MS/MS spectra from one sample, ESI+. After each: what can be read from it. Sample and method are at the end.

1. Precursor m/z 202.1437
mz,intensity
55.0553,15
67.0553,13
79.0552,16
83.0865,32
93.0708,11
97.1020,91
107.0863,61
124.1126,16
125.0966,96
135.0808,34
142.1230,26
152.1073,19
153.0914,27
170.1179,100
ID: Likely formula C10H19NO3 ([M+H]+, ion C10H20NO3+). Likely class: Fatty Acyls. (p = 0.99). It comes off at 6.1 min.
Candidates for C10H19NO3 [M+H]+, with the chance of each: methyl 9-amino-9-oxononanoate, COC(=O)CCCCCCCC(N)=O 42%; 10-amino-10-oxodecanoic acid, NC(=O)CCCCCCCCC(=O)O 3%; 8-amino-3,6-dimethyl-8-oxooctanoic acid, CC(CCC(C)CC(=O)O)CC(N)=O 3%; not listed 52%
Assigned peaks: 170.1179 C9H16NO2+ (CH4O lost); 153.0914 C9H13O2+ (CH7NO lost); 152.1073 C9H14NO+ (CH6O2 lost); 142.1230 C8H16NO+ (C2H4O2 lost); 125.0966 C8H13O+ (C2H7NO2 lost); 124.1126 C8H14N+ (C2H6O3 lost); 107.0863 C8H11+ (C2H9NO3 lost); 97.1020 C7H13+ (C3H7NO3 lost); 93.0708 C7H9+ (C3H11NO3 lost); 83.0865 C6H11+ (C4H9NO3 lost); 79.0552 C6H7+ (C4H13NO3 lost); 67.0553 C5H7+ (C5H13NO3 lost); 55.0553 C4H7+ (C6H13NO3 lost)

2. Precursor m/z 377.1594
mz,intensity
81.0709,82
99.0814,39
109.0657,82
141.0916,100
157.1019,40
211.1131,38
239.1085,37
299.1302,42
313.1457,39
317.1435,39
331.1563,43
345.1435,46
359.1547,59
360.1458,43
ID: Likely formula C20H24O7 ([M+H]+, ion C20H25O7+). (p = 0.94). It comes off at 5.5 min.
Assigned peaks: 331.1563 C19H23O5+ (CH2O2 lost); 313.1457 C19H21O4+ (CH2O2 + H2O lost); 299.1302 C18H19O4+ (C2H6O3 lost); 239.1085 C16H15O2+ (C4H10O5 lost); 211.1131 C15H15O+ (C5H10O6 lost); 157.1019 C12H13+; 141.0916 C8H13O2+; 109.0657 C7H9O+; 99.0814 C6H11O+; 81.0709 C6H9+

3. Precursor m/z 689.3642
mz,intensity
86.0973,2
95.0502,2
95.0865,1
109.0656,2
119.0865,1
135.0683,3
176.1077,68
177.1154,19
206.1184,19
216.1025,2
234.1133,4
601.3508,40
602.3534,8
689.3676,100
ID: No annotation. It comes off at 6.0 min.

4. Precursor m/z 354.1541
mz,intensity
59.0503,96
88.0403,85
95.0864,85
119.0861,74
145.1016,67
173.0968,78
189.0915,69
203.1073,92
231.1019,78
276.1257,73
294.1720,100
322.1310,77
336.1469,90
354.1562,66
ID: Composition C17H24NO7+; not identified further. (p = 0.97). It comes off at 5.5 min.
Assigned peaks: 354.1562 C17H24NO7+ precursor; 336.1469 C17H22NO6+ (H2O lost); 322.1310 C16H20NO6+ (CH4O lost); 276.1257 C15H18NO4+ (C2H6O3 lost); 203.1073 C13H15O2+ (C4H9NO5 lost); 189.0915 C12H13O2+ (C5H11NO5 lost); 173.0968 C12H13O+ (C5H11NO6 lost); 119.0861 C9H11+; 95.0864 C7H11+; 88.0403 C3H6NO2+; 59.0503 C3H7O+

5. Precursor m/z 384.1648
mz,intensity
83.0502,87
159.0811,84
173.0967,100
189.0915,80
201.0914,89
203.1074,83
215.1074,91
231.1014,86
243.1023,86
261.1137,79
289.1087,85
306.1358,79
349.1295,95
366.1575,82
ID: Composition C18H26NO8+; not identified further. (p = 1.00). It comes off at 5.3 min.
Assigned peaks: 366.1575 C18H24NO7+ (H2O lost); 349.1295 C18H21O7+ (H2O + NH3 lost); 306.1358 C16H20NO5+ (C2H6O3 lost); 289.1087 C16H17O5+ (C2H9NO3 lost); 261.1137 C15H17O4+ (C3H9NO4 lost); 243.1023 C15H15O3+ (C3H11NO5 lost); 215.1074 C14H15O2+ (C4H11NO6 lost); 203.1074 C13H15O2+ (C5H11NO6 lost); 201.0914 C13H13O2+ (C5H13NO6 lost); 189.0915 C12H13O2+ (C6H13NO6 lost); 173.0967 C12H13O+; 159.0811 C11H11O+; 83.0502 C5H7O+

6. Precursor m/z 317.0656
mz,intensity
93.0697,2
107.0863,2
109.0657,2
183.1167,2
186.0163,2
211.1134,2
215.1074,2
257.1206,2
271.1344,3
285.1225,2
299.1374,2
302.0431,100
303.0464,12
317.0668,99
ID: Composition C16H13O7+; not identified further. (p = 1.00). It comes off at 5.2 min.
Assigned peaks: 317.0668 C16H13O7+ precursor; 302.0431 C15H10O7+•

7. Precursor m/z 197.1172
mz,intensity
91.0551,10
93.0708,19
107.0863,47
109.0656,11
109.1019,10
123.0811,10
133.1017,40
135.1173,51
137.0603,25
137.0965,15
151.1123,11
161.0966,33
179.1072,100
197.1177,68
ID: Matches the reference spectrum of Loliolide. Formula C11H16O3, ion [M+H]+, structure CC1(C)CC(O)CC2(C)OC(=O)C=C12. (Organoheterocyclic compounds / Benzofurans). It comes off at 5.4 min.
Assigned peaks: 197.1177 C11H17O3+ precursor; 179.1072 C11H15O2+ (H2O lost); 161.0966 C11H13O+ (2 H2O lost); 151.1123 C10H15O+ (CH2O2 lost); 137.0965 C9H13O+ (C2H4O2 lost); 137.0603 C8H9O2+ (C3H8O lost); 135.1173 C10H15+ (CH2O3 lost); 109.1019 C8H13+ (C3H4O3 lost); 109.0656 C7H9O+ (C4H8O2 lost); 107.0863 C8H11+ (C3H6O3 lost); 93.0708 C7H9+ (C4H8O3 lost); 91.0551 C7H7+ (C4H10O3 lost)

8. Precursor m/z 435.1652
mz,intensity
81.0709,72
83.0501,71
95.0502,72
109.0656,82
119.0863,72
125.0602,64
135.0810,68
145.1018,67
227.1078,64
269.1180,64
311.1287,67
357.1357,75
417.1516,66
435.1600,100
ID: Not annotated. It comes off at 6.1 min.

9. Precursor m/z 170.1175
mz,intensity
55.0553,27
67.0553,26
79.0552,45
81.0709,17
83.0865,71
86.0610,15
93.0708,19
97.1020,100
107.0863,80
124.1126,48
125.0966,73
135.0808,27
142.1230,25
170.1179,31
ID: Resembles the [M+H-H2O]+ spectrum of Azelaic acid (O=C(O)CCCCCCCC(=O)O, m/z 171.1016); the precursor differs by +HN -O. (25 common, 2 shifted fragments) Ion formula C9H16NO2+. Treat the relationship as a lead only. It comes off at 6.1 min.
Assigned peaks: 170.1179 C9H16NO2+ precursor; 125.0966 C8H13O+ (CH3NO lost); 124.1126 C8H14N+ (CH2O2 lost); 107.0863 C8H11+ (CH5NO2 lost); 97.1020 C7H13+ (C2H3NO2 lost); 93.0708 C7H9+ (C2H7NO2 lost); 83.0865 C6H11+ (C3H5NO2 lost); 81.0709 C6H9+ (C3H7NO2 lost); 79.0552 C6H7+ (C3H9NO2 lost); 67.0553 C5H7+ (C4H9NO2 lost); 55.0553 C4H7+ (C5H9NO2 lost)

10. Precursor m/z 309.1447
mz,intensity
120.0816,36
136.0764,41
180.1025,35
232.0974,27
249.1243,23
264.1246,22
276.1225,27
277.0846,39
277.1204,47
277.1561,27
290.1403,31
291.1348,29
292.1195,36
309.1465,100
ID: Likely formula C15H20N2O5 ([M+H]+, ion C15H21N2O5+). (p = 0.97). It comes off at 4.6 min.
Candidates for C15H20N2O5 [M+H]+, with the chance of each: COC(=O)C(Cc1ccccc1)NC(=O)C(N)CCC(=O)O 6%; COC(=O)CC(N)C(=O)NC(Cc1ccccc1)C(=O)OC 5%; COC(=O)C(Cc1ccccc1)NC(=O)CCC(N)C(=O)O (in silico) 3%; not listed 86%
Assigned peaks: 309.1465 C15H21N2O5+ precursor; 292.1195 C15H18NO5+ (NH3 lost); 277.1204 C14H17N2O4+ (CH4O lost); 264.1246 C14H18NO4+ (CH3NO lost); 249.1243 C13H17N2O3+ (C2H4O2 lost); 232.0974 C13H14NO3+ (C2H7NO2 lost); 180.1025 C10H14NO2+ (C5H7NO3 lost); 136.0764 C8H10NO+ (C7H11NO4 lost); 120.0816 C8H10N+ (C7H11NO5 lost)

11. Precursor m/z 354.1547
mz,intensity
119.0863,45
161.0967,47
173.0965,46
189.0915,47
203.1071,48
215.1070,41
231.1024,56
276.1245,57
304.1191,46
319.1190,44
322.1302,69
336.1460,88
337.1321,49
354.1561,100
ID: Composition C17H24NO7+; not identified further. (p = 1.00). It comes off at 5.0 min.
Assigned peaks: 354.1561 C17H24NO7+ precursor; 336.1460 C17H22NO6+ (H2O lost); 322.1302 C16H20NO6+ (CH4O lost); 319.1190 C17H19O6+ (H2O + NH3 lost); 304.1191 C16H18NO5+ (CH6O2 lost); 276.1245 C15H18NO4+ (C2H6O3 lost); 231.1024 C14H15O3+ (C3H9NO4 lost); 203.1071 C13H15O2+ (C4H9NO5 lost); 189.0915 C12H13O2+ (C5H11NO5 lost); 173.0965 C12H13O+ (C5H11NO6 lost); 161.0967 C11H13O+ (C6H11NO6 lost); 119.0863 C9H11+

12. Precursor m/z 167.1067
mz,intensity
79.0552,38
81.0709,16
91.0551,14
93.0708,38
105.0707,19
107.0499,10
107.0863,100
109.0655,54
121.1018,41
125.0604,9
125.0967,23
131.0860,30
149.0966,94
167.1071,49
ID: Composition C10H15O2+; not identified further. (p = 1.00). It comes off at 6.6 min.
Assigned peaks: 167.1071 C10H15O2+ precursor; 149.0966 C10H13O+ (H2O lost); 131.0860 C10H11+ (2 H2O lost); 125.0967 C8H13O+ (C2H2O lost); 125.0604 C7H9O2+ (C3H6 lost); 109.0655 C7H9O+ (C3H6O lost); 107.0863 C8H11+ (C2H4O2 lost); 107.0499 C7H7O+ (C3H8O lost); 105.0707 C8H9+ (C2H6O2 lost); 93.0708 C7H9+ (C3H6O2 lost); 91.0551 C7H7+ (C3H8O2 lost); 81.0709 C6H9+ (C4H6O2 lost); 79.0552 C6H7+ (C4H8O2 lost)

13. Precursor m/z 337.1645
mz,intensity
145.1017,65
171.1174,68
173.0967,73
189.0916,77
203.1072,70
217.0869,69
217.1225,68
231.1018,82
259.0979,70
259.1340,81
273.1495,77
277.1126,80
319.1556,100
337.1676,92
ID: Likely formula C18H24O6 ([M+H]+, ion C18H25O6+). (p = 0.91). It comes off at 6.7 min.
Assigned peaks: 337.1676 C18H25O6+ precursor; 319.1556 C18H23O5+ (H2O lost); 273.1495 C17H21O3+ (CH2O2 + H2O lost); 259.1340 C16H19O3+ (C2H6O3 lost); 259.0979 C15H15O4+ (C3H10O2 lost); 217.0869 C13H13O3+ (C5H12O3 lost); 203.1072 C13H15O2+ (C5H10O4 lost); 189.0916 C12H13O2+ (C6H12O4 lost); 173.0967 C12H13O+ (C6H12O5 lost); 171.1174 C13H15+ (C5H10O6 lost)

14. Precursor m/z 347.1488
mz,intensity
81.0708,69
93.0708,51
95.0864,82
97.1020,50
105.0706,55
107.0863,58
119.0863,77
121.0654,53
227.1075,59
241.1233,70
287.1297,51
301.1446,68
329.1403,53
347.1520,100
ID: Composition C19H23O6+; not identified further. May be an in-source fragment. (p = 1.00). It comes off at 6.4 min.
Assigned peaks: 347.1520 C19H23O6+ precursor; 329.1403 C19H21O5+ (H2O lost); 301.1446 C18H21O4+ (CH2O2 lost); 287.1297 C17H19O4+ (C2H4O2 lost); 241.1233 C16H17O2+ (C3H6O4 lost); 227.1075 C15H15O2+ (C4H8O4 lost); 121.0654 C8H9O+; 119.0863 C9H11+; 107.0863 C8H11+; 105.0706 C8H9+; 97.1020 C7H13+; 95.0864 C7H11+; 93.0708 C7H9+; 81.0708 C6H9+

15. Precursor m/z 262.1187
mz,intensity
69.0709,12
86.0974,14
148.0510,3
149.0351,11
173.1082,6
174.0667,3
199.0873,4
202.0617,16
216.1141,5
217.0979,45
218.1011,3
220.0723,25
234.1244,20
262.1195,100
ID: [M+H]+ of Imazapyr (C13H15N3O3); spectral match. c1cnc(C2=NC(C)(C(C)C)C(=O)N2)c(C(=O)O)c1. It comes off at 5.0 min.
Assigned peaks: 262.1195 C13H16N3O3+ precursor; 234.1244 C12H16N3O2+ (CO lost); 220.0723 C10H10N3O3+ (C3H6 lost); 217.0979 C12H13N2O2+ (CH3NO lost); 216.1141 C12H14N3O+ (CH2O2 lost); 202.0617 C10H8N3O2+ (C3H8O lost); 199.0873 C12H11N2O+ (CH5NO2 lost); 174.0667 C9H8N3O+ (C4H8O2 lost); 173.1082 C11H13N2+ (C2H3NO3 lost); 149.0351 C7H5N2O2+ (C6H11NO lost); 148.0510 C7H6N3O+ (C6H10O2 lost); 86.0974 C5H12N+ (C8H4N2O3 lost); 69.0709 C5H9+ (C8H7N3O3 lost)

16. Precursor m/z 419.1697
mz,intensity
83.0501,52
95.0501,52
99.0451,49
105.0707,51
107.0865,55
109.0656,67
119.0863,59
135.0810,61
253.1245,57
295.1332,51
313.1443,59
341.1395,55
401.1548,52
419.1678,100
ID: No confident match or formula. It comes off at 6.7 min.

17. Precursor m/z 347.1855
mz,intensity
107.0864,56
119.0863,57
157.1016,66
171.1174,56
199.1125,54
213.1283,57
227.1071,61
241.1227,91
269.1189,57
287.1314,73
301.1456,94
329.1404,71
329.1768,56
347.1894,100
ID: Composition C20H27O5+; not identified further. (p = 1.00). It comes off at 6.7 min.
Assigned peaks: 347.1894 C20H27O5+ precursor; 329.1768 C20H25O4+ (H2O lost); 301.1456 C18H21O4+ (C2H6O lost); 269.1189 C17H17O3+ (C3H10O2 lost); 227.1071 C15H15O2+ (C5H12O3 lost); 213.1283 C15H17O+ (C5H10O4 lost); 199.1125 C14H15O+ (C6H12O4 lost); 171.1174 C13H15+ (C7H12O5 lost); 157.1016 C12H13+ (C8H14O5 lost); 119.0863 C9H11+; 107.0864 C8H11+

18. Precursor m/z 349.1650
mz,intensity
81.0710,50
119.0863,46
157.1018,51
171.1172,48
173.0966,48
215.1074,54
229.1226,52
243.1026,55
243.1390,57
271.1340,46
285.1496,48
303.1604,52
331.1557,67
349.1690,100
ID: No annotation. It comes off at 6.2 min.

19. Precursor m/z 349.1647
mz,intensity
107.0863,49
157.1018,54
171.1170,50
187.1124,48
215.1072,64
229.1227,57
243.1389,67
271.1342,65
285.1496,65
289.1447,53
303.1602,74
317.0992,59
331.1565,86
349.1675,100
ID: Composition C19H25O6+; not identified further. (p = 1.00). It comes off at 6.7 min.
Assigned peaks: 349.1675 C19H25O6+ precursor; 331.1565 C19H23O5+ (H2O lost); 303.1602 C18H23O4+ (CH2O2 lost); 289.1447 C17H21O4+ (C2H4O2 lost); 285.1496 C18H21O3+ (CH2O2 + H2O lost); 271.1342 C17H19O3+ (C2H6O3 lost); 243.1389 C16H19O2+ (C3H6O4 lost); 215.1072 C14H15O2+ (C5H10O4 lost); 187.1124 C13H15O+ (C6H10O5 lost); 171.1170 C13H15+ (C6H10O6 lost); 157.1018 C12H13+ (C7H12O6 lost); 107.0863 C8H11+

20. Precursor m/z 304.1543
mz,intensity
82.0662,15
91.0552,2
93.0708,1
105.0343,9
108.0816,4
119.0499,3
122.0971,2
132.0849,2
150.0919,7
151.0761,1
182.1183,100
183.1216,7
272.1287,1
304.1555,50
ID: [M+H]+ of Cocaine (C17H21NO4); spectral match. COC(=O)C1C(OC(=O)c2ccccc2)CC2CCC1N2C. Compound class: Benzenoids > Benzene and substituted derivatives. It comes off at 5.3 min.
Assigned peaks: 304.1555 C17H22NO4+ precursor; 182.1183 C10H16NO2+ from *C1CC2CCC(C1C(=O)OC)N2C; 150.0919 C9H12NO+ (C8H10O3 lost); 122.0971 C8H12N+ (C9H10O4 lost); 119.0499 C8H7O+ (C9H15NO3 lost); 108.0816 C7H10N+ (C10H12O4 lost); 105.0343 C7H5O+ benzoyl; 93.0708 C7H9+; 91.0552 C7H7+; 82.0662 C5H8N+

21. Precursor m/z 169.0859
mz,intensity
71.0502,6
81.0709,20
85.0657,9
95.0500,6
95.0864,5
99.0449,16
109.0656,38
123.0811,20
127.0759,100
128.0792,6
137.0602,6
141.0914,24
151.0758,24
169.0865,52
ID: Likely formula C9H12O3 ([M+H]+, ion C9H13O3+). (p = 0.91). It comes off at 6.4 min.
Candidates for C9H12O3 [M+H]+, with the chance of each: 3-methyl-4,7-dioxooct-2-enal, CC(=O)CCC(=O)C(C)=CC=O 6%; 3-acetyl-4-methylhex-3-ene-2,5-dione, CC(=O)C(C)=C(C(C)=O)C(C)=O 5%; 4-acetylhept-3-ene-2,6-dione, CC(=O)C=C(CC(C)=O)C(C)=O 4%; CC(=O)C1=C(C)OC2OCCC12 4%; not listed 81%
Assigned peaks: 169.0865 C9H13O3+ precursor; 151.0758 C9H11O2+ (H2O lost); 141.0914 C8H13O2+ (CO lost); 137.0602 C8H9O2+ (CH4O lost); 127.0759 C7H11O2+ (C2H2O lost); 109.0656 C7H9O+ (C2H4O2 lost); 99.0449 C5H7O2+ (C4H6O lost); 95.0864 C7H11+ (C2H2O3 lost); 95.0500 C6H7O+ (C3H6O2 lost); 85.0657 C5H9O+ (C4H4O2 lost); 81.0709 C6H9+ (C3H4O3 lost); 71.0502 C4H7O+ (C5H6O2 lost)

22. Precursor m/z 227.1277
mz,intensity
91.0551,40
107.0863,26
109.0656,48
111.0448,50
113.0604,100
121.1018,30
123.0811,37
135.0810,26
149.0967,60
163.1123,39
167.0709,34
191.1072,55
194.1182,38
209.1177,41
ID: Likely formula C12H18O4 ([M+H]+, ion C12H19O4+). (p = 0.95). It comes off at 6.6 min.
Assigned peaks: 209.1177 C12H17O3+ (H2O lost); 191.1072 C12H15O2+ (2 H2O lost); 167.0709 C9H11O3+ (C3H8O lost); 163.1123 C11H15O+ (CH2O2 + H2O lost); 149.0967 C10H13O+ (C2H6O3 lost); 113.0604 C6H9O2+ (C6H10O2 lost); 111.0448 C6H7O2+ (C6H12O2 lost); 109.0656 C7H9O+ (C5H10O3 lost); 107.0863 C8H11+ (C4H8O4 lost); 91.0551 C7H7+ (C5H12O4 lost)

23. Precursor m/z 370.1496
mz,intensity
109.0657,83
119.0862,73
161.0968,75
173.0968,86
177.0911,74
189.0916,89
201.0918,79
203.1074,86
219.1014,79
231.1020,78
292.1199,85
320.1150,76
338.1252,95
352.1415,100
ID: Composition C17H24NO8+; not identified further. (p = 0.99). It comes off at 5.0 min.
Assigned peaks: 352.1415 C17H22NO7+ (H2O lost); 338.1252 C16H20NO7+ (CH4O lost); 320.1150 C16H18NO6+ (CH6O2 lost); 292.1199 C15H18NO5+ (C2H6O3 lost); 203.1074 C13H15O2+ (C4H9NO6 lost); 201.0918 C13H13O2+ (C4H11NO6 lost); 189.0916 C12H13O2+ (C5H11NO6 lost); 173.0968 C12H13O+ (C5H11NO7 lost); 161.0968 C11H13O+; 119.0862 C9H11+; 109.0657 C7H9O+

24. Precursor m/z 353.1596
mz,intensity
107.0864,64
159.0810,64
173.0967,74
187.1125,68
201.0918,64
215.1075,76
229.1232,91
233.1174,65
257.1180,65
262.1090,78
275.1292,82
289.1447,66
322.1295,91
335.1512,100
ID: Likely formula C18H24O7 ([M+H]+, ion C18H25O7+). (p = 0.92). It comes off at 6.6 min.
Assigned peaks: 335.1512 C18H23O6+ (H2O lost); 289.1447 C17H21O4+ (CH2O2 + H2O lost); 275.1292 C16H19O4+ (C2H6O3 lost); 257.1180 C16H17O3+ (C2H8O4 lost); 229.1232 C15H17O2+ (C3H8O5 lost); 215.1075 C14H15O2+ (C4H10O5 lost); 201.0918 C13H13O2+ (C5H12O5 lost); 187.1125 C13H15O+ (C5H10O6 lost); 173.0967 C12H13O+ (C6H12O6 lost); 159.0810 C11H11O+ (C7H14O6 lost); 107.0864 C8H11+

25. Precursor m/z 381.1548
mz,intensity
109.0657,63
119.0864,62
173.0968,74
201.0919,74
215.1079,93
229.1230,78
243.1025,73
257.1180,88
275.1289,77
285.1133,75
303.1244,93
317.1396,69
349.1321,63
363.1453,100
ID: No annotation. It comes off at 6.2 min.

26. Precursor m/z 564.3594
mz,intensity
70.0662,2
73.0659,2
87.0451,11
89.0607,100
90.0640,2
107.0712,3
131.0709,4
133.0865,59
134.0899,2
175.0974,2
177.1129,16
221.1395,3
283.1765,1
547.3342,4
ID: Level 2: dodecaethylene glycol | C24H50O13 | [M+NH4]+ | C(COCCOCCOCCO)OCCOCCOCCOCCOCCOCCOCCOCCO. Class: Organic oxygen compounds / Organooxygen compounds. It comes off at 4.4 min.
Assigned peaks: 221.1395 C10H21O5+ from *CCOCCOCCOCCOCCO; 177.1129 C8H17O4+ from *CCOCCOCCOCCO; 175.0974 C8H15O4+; 131.0709 C6H11O3+; 89.0607 C4H9O2+ from *CCOCCO; 87.0451 C4H7O2+; 73.0659 C4H9O+

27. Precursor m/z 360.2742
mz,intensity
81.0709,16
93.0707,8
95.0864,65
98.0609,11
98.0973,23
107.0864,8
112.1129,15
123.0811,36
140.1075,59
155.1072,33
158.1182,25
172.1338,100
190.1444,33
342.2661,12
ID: Likely formula C19H37NO5 ([M+H]+, ion C19H38NO5+). (p = 0.98). It comes off at 6.3 min.
Assigned peaks: 342.2661 C19H36NO4+ (H2O lost); 190.1444 C9H20NO3+ (C10H18O2 lost); 172.1338 C9H18NO2+ (C10H20O3 lost); 158.1182 C8H16NO2+; 155.1072 C9H15O2+; 140.1075 C8H14NO+; 112.1129 C7H14N+; 107.0864 C8H11+; 98.0973 C6H12N+; 98.0609 C5H8NO+; 95.0864 C7H11+; 93.0707 C7H9+; 81.0709 C6H9+

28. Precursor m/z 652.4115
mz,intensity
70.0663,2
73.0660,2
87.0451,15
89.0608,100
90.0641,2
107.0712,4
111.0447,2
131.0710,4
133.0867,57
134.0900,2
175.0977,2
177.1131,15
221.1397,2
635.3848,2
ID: Tentative: HO-PEG14-OH (C28H58O15, [M+NH4]+), OCCOCCOCCOCCOCCOCCOCCOCCOCCOCCOCCOCCOCCOCCO, or a close isomer. It comes off at 4.7 min.
Assigned peaks: 221.1397 C10H21O5+; 177.1131 C8H17O4+; 175.0977 C8H15O4+; 131.0710 C6H11O3+; 89.0608 C4H9O2+; 87.0451 C4H7O2+; 73.0660 C4H9O+

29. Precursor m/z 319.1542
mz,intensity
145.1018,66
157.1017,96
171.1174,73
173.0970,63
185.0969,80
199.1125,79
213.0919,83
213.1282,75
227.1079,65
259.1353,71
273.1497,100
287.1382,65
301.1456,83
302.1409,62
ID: Unknown. It comes off at 5.9 min.

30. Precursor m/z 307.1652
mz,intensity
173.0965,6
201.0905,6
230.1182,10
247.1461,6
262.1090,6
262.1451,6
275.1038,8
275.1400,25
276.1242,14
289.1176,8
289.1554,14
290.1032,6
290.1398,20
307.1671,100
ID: Composition C16H23N2O4+; not identified further. (p = 0.97). It comes off at 4.5 min.
Assigned peaks: 307.1671 C16H23N2O4+ precursor; 290.1398 C16H20NO4+ (NH3 lost); 276.1242 C15H18NO4+ (CH5N lost); 275.1400 C15H19N2O3+ (CH4O lost); 262.1451 C15H20NO3+ (CH3NO lost); 262.1090 C14H16NO4+ (C2H7N lost); 247.1461 C14H19N2O2+ (C2H4O2 lost); 230.1182 C14H16NO2+ (C2H7NO2 lost); 173.0965 C12H13O+ (C4H10N2O3 lost)

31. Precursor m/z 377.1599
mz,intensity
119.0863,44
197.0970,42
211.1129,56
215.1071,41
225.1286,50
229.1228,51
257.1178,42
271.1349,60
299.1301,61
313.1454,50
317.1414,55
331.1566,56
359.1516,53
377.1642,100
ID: Not annotated. It comes off at 6.5 min.

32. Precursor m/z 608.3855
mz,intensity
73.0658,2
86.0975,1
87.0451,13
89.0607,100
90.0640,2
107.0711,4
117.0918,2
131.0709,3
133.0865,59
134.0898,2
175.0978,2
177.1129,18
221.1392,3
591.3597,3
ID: C26H54O14, [M+NH4]+: HO-PEG13-OH or an isomer (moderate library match). C(COCCOCCOCCOCCOCCOCCOCCOCCO)OCCOCCOCCOCCO. It comes off at 4.6 min.
Assigned peaks: 221.1392 C10H21O5+; 177.1129 C8H17O4+; 117.0918 C6H13O2+; 89.0607 C4H9O2+; 87.0451 C4H7O2+; 73.0658 C4H9O+

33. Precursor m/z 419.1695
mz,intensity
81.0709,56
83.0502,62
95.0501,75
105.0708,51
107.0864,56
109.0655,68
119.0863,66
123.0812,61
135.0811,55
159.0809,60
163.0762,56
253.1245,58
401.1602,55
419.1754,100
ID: Unassigned. It comes off at 6.1 min.

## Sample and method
Listed for the study as a whole: Synechococcus, environmental samples
Mass spectrometer: Q Exactive
Sample: method: Pos mode, MS2
Dataset: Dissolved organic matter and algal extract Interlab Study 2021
Keywords: Marine water, Phytoplankton
